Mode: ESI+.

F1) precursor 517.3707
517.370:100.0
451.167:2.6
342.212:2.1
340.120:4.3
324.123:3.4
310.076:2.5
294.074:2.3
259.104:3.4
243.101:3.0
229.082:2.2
No confident match or formula. tR 8.3 min.

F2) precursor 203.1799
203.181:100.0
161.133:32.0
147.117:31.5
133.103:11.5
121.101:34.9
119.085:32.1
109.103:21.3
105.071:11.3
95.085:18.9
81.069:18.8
Not annotated. tR 8.3 min.

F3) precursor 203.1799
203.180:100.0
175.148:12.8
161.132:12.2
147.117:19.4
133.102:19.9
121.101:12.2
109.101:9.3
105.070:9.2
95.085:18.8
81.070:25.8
Composition C15H23+; not identified further. Estimated probability 1.00. tR 8.4 min.
Fragment ions: 203.180 = C15H23+ (precursor); 175.148 = C13H19+; 161.132 = C12H17+; 147.117 = C11H15+; 121.101 = C9H13+; 109.101 = C8H13+; 105.070 = C8H9+; 95.085 = C7H11+; 81.070 = C6H9+

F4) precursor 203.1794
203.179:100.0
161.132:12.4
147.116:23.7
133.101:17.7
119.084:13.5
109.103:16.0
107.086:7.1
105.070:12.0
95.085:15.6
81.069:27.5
Composition C15H23+; not identified further. Estimated probability 1.00. tR 8.4 min.
Fragment ions: 203.179 = C15H23+ (precursor); 161.132 = C12H17+; 133.101 = C10H13+; 107.086 = C8H11+; 105.070 = C8H9+; 95.085 = C7H11+; 81.069 = C6H9+

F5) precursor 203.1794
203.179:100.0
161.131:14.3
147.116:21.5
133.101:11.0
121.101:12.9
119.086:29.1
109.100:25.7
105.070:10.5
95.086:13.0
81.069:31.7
Composition C15H23+; not identified further. Estimated probability 1.00. tR 8.4 min.
Fragment ions: 203.179 = C15H23+ (precursor); 161.131 = C12H17+; 147.116 = C11H15+; 133.101 = C10H13+; 121.101 = C9H13+; 119.086 = C9H11+; 109.100 = C8H13+; 105.070 = C8H9+; 95.086 = C7H11+; 81.069 = C6H9+

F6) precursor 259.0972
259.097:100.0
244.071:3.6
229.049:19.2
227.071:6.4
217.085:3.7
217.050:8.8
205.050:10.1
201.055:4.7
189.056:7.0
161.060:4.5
Composition C15H15O4+; not identified further. Likely class: Coumarins and derivatives. Estimated probability 1.00. tR 8.5 min.
Fragment ions: 259.097 = C15H15O4+ (precursor); 229.049 = C13H9O4+; 227.071 = C14H11O3+; 217.085 = C13H13O3+; 217.050 = C12H9O4+; 205.050 = C11H9O4+; 201.055 = C12H9O3+; 161.060 = C10H9O2+

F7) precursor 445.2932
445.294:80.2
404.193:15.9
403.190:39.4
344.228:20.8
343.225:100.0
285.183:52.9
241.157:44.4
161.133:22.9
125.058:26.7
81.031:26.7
Ion C25H42NaO5+, likely [M+Na]+ of C25H42O5; structure open. Likely class: Prenol lipids. Estimated probability 0.92. tR 8.5 min.
Fragment ions: 445.294 = C25H42NaO5+ (precursor); 343.225 = C20H32NaO3+; 285.183 = C17H26NaO2+; 161.133 = C12H17+; 125.058 = C5H10NaO2+; 81.031 = C3H6NaO+

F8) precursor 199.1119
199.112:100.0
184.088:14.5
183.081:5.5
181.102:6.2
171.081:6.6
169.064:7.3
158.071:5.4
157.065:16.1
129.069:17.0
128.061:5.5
Composition C14H15O+; not identified further. Estimated probability 1.00. tR 8.5 min.
Fragment ions: 199.112 = C14H15O+ (precursor); 184.088 = C13H12O+•; 183.081 = C13H11O+; 181.102 = C14H13+; 171.081 = C12H11O+; 169.064 = C12H9O+; 157.065 = C11H9O+; 129.069 = C10H9+; 128.061 = C10H8+•

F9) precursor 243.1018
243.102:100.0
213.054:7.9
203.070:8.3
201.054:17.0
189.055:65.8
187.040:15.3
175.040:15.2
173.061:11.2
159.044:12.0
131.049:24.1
Composition C15H15O3+; not identified further. Likely class: Coumarins and derivatives. Estimated probability 1.00. tR 8.6 min.
Fragment ions: 243.102 = C15H15O3+ (precursor); 213.054 = C13H9O3+; 203.070 = C12H11O3+; 201.054 = C12H9O3+; 189.055 = C11H9O3+; 187.040 = C11H7O3+; 175.040 = C10H7O3+; 159.044 = C10H7O2+; 131.049 = C9H7O+

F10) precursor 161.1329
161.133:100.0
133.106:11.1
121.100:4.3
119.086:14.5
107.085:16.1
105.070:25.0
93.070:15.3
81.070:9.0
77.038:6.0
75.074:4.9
Composition C12H17+; not identified further. Estimated probability 1.00. tR 8.6 min.
Fragment ions: 161.133 = C12H17+ (precursor); 119.086 = C9H11+; 107.085 = C8H11+; 105.070 = C8H9+; 93.070 = C7H9+; 81.070 = C6H9+; 77.038 = C6H5+

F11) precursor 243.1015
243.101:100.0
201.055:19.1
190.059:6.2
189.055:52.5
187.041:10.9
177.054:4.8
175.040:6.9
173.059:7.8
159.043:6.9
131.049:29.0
Composition C15H15O3+; not identified further. Likely class: Coumarins and derivatives. Estimated probability 1.00. tR 8.6 min.
Fragment ions: 243.101 = C15H15O3+ (precursor); 201.055 = C12H9O3+; 189.055 = C11H9O3+; 177.054 = C10H9O3+; 175.040 = C10H7O3+; 173.059 = C11H9O2+; 131.049 = C9H7O+

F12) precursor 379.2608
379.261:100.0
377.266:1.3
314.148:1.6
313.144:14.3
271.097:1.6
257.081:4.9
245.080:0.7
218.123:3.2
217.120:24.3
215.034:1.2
Composition C24H36NaO2+; not identified further. Another ion of the same compound would help confirm this. Estimated probability 0.98. tR 8.6 min.
Fragment ions: 379.261 = C24H36NaO2+ (precursor); 217.120 = C12H18NaO2+

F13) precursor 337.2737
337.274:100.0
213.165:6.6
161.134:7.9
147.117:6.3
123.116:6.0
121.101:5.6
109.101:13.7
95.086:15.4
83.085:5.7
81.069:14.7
Composition C21H37O3+; not identified further. Estimated probability 1.00. tR 8.6 min.
Fragment ions: 337.274 = C21H37O3+ (precursor); 147.117 = C11H15+; 121.101 = C9H13+; 109.101 = C8H13+; 95.086 = C7H11+; 83.085 = C6H11+; 81.069 = C6H9+
Possible structures for C21H36O3 [M+H]+ (probability): Pregnanetriol, CC(O)C1(O)CCC2C3CCC4CC(O)CCC4(C)C3CCC21C, p=0.30; COCC12CCC(O)CC1CCC1C3CCC(OC)C3(C)CCC12, p=0.05; COCC1CC2C3CCC(O)C3(C)CCC2C2(C)CCC(O)CC12, p=0.04; other, p=0.61

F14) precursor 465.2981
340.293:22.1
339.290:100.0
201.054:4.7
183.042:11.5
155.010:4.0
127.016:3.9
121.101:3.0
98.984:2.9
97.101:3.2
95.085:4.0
Ion C23H46O7P+, likely [M+H]+ of C23H45O7P; structure open. Likely class: Glycerophospholipids. Estimated probability 0.99. tR 8.8 min.
Fragment ions: 339.290 = C21H39O3+; 183.042 = C5H12O5P+
Possible structures for C23H45O7P [M+H]+ (probability): CCCCCCCCC=CCCCCCCCC(=O)OCC(O)COP(=O)(O)OCC, p=0.48; CCCCCCCCC=CCCCCCCCC(=O)OCC(O)COP(=O)(OC)OC, p=0.19; other, p=0.33

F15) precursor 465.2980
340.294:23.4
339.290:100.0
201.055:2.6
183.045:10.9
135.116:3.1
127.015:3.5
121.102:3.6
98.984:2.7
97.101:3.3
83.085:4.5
Ion C23H46O7P+, likely [M+H]+ of C23H45O7P; structure open. Likely class: Glycerophospholipids. Estimated probability 0.98. tR 8.8 min.
Fragment ions: 339.290 = C21H39O3+; 83.085 = C6H11+
Possible structures for C23H45O7P [M+H]+ (probability): CCCCCCCCC=CCCCCCCCC(=O)OCC(O)COP(=O)(O)OCC, p=0.48; CCCCCCCCC=CCCCCCCCC(=O)OCC(O)COP(=O)(OC)OC, p=0.19; other, p=0.33

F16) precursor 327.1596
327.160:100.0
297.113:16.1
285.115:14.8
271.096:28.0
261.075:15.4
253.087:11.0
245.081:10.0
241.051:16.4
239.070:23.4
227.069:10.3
Ion C20H23O4+, likely [M+H]+ of C20H22O4; structure open. Estimated probability 0.94. tR 8.9 min.
Fragment ions: 327.160 = C20H23O4+ (precursor); 297.113 = C18H17O4+; 271.096 = C16H15O4+; 253.087 = C16H13O3+; 245.081 = C14H13O4+; 239.070 = C15H11O3+; 227.069 = C14H11O3+
Possible structures for C20H22O4 [M+H]+ (probability): Dentatin, C=CC(C)(C)c1c2c(c(OC)c3ccc(=O)oc13)C=CC(C)(C)O2, p=0.29; C=CC(C)(C)c1c(OC)c2c(c3ccc(=O)oc13)OC(C)(C)C=C2, p=0.17; other, p=0.54

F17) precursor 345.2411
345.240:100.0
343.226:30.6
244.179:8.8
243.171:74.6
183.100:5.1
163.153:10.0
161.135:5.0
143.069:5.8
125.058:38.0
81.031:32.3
Composition C20H34NaO3+; not identified further. Estimated probability 0.94. tR 8.9 min.
Fragment ions: 345.240 = C20H34NaO3+ (precursor); 243.171 = C15H24NaO+; 183.100 = C8H16NaO3+; 125.058 = C5H10NaO2+; 81.031 = C3H6NaO+
Possible structures for C20H34O3 [M+Na]+ (probability): CC(C)CC(=O)OC1CC(C)(C)C2CCC3(C)CC12CCC3O, p=0.06; CC(C)CC(=O)OC1CC2(C)OC(C)(C)C1CC1C(C)CCC12, p=0.06; CC1=CCC2(C)CCC(O)(C(C)C)C2C(OC(=O)CC(C)C)C1, p=0.04; other, p=0.84

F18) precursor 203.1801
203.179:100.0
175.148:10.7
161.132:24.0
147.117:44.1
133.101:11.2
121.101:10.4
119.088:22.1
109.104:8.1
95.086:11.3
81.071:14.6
Composition C15H23+; not identified further. Estimated probability 0.99. tR 8.9 min.
Fragment ions: 203.179 = C15H23+ (precursor); 175.148 = C13H19+; 161.132 = C12H17+; 147.117 = C11H15+; 133.101 = C10H13+; 121.101 = C9H13+; 95.086 = C7H11+

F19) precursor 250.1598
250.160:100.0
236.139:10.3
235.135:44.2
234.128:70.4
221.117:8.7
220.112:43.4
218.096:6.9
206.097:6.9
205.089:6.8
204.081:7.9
Composition C18H20N+; not identified further. Estimated probability 1.00. tR 9.0 min.
Fragment ions: 250.160 = C18H20N+ (precursor); 235.135 = C17H17N+•; 234.128 = C17H16N+; 220.112 = C16H14N+; 206.097 = C15H12N+

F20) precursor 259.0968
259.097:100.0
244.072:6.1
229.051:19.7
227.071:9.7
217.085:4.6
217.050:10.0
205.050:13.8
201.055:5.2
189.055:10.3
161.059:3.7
Ion C15H15O4+, likely [M+H]+ of C15H14O4; structure open. Likely class: Coumarins and derivatives. Estimated probability 0.90. tR 9.1 min.
Fragment ions: 259.097 = C15H15O4+ (precursor); 244.072 = C14H12O4+•; 229.051 = C13H9O4+; 227.071 = C14H11O3+; 217.050 = C12H9O4+; 205.050 = C11H9O4+; 201.055 = C12H9O3+; 189.055 = C11H9O3+; 161.059 = C10H9O2+
Possible structures for C15H14O4 [M+H]+ (probability): Xanthoxyletin, COc1c2c(cc3oc(=O)ccc13)OC(C)(C)C=C2, p=0.24; 5-Methoxyseselin, COc1cc2c(c3oc(=O)ccc13)C=CC(C)(C)O2, p=0.07; other, p=0.69

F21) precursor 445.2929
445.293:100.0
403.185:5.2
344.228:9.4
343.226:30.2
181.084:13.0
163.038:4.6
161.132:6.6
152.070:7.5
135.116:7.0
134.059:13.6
Ion C25H42NaO5+, likely [M+Na]+ of C25H42O5; structure open. Estimated probability 0.92. tR 9.1 min.
Fragment ions: 445.293 = C25H42NaO5+ (precursor); 181.084 = C8H14NaO3+; 161.132 = C12H17+; 135.116 = C10H15+

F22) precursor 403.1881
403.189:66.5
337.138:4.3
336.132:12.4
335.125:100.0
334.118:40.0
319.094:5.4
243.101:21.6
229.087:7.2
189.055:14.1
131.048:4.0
Ion C24H28NaO4+, likely [M+Na]+ of C24H28O4; structure open. Estimated probability 0.92. tR 9.3 min.
Fragment ions: 403.189 = C24H28NaO4+ (precursor); 336.132 = C19H21NaO4+•; 335.125 = C19H20NaO4+; 334.118 = C19H19NaO4+•; 319.094 = C18H16NaO4+; 243.101 = C15H15O3+; 189.055 = C11H9O3+
Possible structures for C24H28O4 [M+Na]+ (probability): Ponfolin, C=CC(C)(C)Oc1c2c(c(C(C)(C)C=C)c3oc(=O)ccc13)OC(C)(C)C=C2, p=0.25; Clausarin, C=CC(C)(C)c1cc2c(O)c3c(c(C(C)(C)C=C)c2oc1=O)OC(C)(C)C=C3, p=0.04; other, p=0.71

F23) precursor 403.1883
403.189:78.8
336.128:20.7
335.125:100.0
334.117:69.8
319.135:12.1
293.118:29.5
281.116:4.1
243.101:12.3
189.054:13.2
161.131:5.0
Ion C24H28NaO4+, likely [M+Na]+ of C24H28O4; structure open. Estimated probability 0.93. tR 9.3 min.
Fragment ions: 403.189 = C24H28NaO4+ (precursor); 335.125 = C19H20NaO4+; 334.117 = C19H19NaO4+•; 293.118 = C19H17O3+; 243.101 = C15H15O3+; 189.054 = C11H9O3+
Possible structures for C24H28O4 [M+Na]+ (probability): Ponfolin, C=CC(C)(C)Oc1c2c(c(C(C)(C)C=C)c3oc(=O)ccc13)OC(C)(C)C=C2, p=0.25; Clausarin, C=CC(C)(C)c1cc2c(O)c3c(c(C(C)(C)C=C)c2oc1=O)OC(C)(C)C=C3, p=0.04; other, p=0.71

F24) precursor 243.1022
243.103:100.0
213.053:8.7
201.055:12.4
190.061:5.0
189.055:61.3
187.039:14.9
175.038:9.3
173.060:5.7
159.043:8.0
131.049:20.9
Composition C15H15O3+; not identified further. Likely class: Coumarins and derivatives. Estimated probability 1.00. tR 9.5 min.
Fragment ions: 243.103 = C15H15O3+ (precursor); 201.055 = C12H9O3+; 189.055 = C11H9O3+; 187.039 = C11H7O3+; 175.038 = C10H7O3+; 173.060 = C11H9O2+; 131.049 = C9H7O+

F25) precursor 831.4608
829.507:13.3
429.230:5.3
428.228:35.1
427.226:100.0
Not annotated. tR 9.5 min.

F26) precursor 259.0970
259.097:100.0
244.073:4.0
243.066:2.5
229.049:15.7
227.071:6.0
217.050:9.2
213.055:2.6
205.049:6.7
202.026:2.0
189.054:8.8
Composition C15H15O4+; not identified further. Likely class: Coumarins and derivatives. Estimated probability 1.00. tR 9.6 min.
Fragment ions: 259.097 = C15H15O4+ (precursor); 244.073 = C14H12O4+•; 243.066 = C14H11O4+; 229.049 = C13H9O4+; 227.071 = C14H11O3+; 217.050 = C12H9O4+; 213.055 = C13H9O3+; 205.049 = C11H9O4+; 202.026 = C11H6O4+•; 189.054 = C11H9O3+

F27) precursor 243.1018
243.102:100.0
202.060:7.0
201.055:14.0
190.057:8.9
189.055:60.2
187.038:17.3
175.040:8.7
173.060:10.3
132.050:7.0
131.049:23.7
Composition C15H15O3+; not identified further. Likely class: Coumarins and derivatives. Estimated probability 1.00. tR 9.7 min.
Fragment ions: 243.102 = C15H15O3+ (precursor); 201.055 = C12H9O3+; 189.055 = C11H9O3+; 187.038 = C11H7O3+; 175.040 = C10H7O3+; 173.060 = C11H9O2+; 131.049 = C9H7O+

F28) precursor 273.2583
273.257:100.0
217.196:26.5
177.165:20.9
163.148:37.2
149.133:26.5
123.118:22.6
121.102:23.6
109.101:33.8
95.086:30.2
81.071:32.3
Composition C20H33+; not identified further. Estimated probability 1.00. tR 9.7 min.
Fragment ions: 273.257 = C20H33+ (precursor); 163.148 = C12H19+; 149.133 = C11H17+; 121.102 = C9H13+; 109.101 = C8H13+; 95.086 = C7H11+; 81.071 = C6H9+

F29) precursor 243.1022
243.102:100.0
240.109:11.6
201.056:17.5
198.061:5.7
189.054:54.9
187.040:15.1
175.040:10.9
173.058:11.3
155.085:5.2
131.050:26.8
Composition C15H15O3+; not identified further. Likely class: Coumarins and derivatives. Estimated probability 1.00. tR 9.7 min.
Fragment ions: 243.102 = C15H15O3+ (precursor); 189.054 = C11H9O3+; 187.040 = C11H7O3+; 175.040 = C10H7O3+; 155.085 = C12H11+; 131.050 = C9H7O+

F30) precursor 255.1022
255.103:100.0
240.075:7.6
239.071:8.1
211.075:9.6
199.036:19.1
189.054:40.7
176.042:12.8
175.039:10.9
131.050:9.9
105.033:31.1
Composition C16H15O3+; not identified further. Estimated probability 0.99. tR 9.7 min.
Fragment ions: 255.103 = C16H15O3+ (precursor); 239.071 = C15H11O3+; 211.075 = C14H11O2+; 189.054 = C11H9O3+; 175.039 = C10H7O3+; 131.050 = C9H7O+; 105.033 = C7H5O+
Possible structures for C16H14O3 [M+H]+ (probability): Ketoprofen, CC(C(=O)O)c1cccc(C(=O)c2ccccc2)c1, p=0.07; 3-(alpha,alpha-dimethylallyl)psoralen, C=CC(C)(C)c1cc2cc3ccoc3cc2oc1=O, p=0.03; other, p=0.90

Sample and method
Organism or sample type: Citrus sinensis
Instrument: maXis 4G
Preparation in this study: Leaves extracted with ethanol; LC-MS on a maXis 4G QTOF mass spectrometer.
Extract: ethanol
Material: leaf
Method: maXis 4G LC-MS
Dataset: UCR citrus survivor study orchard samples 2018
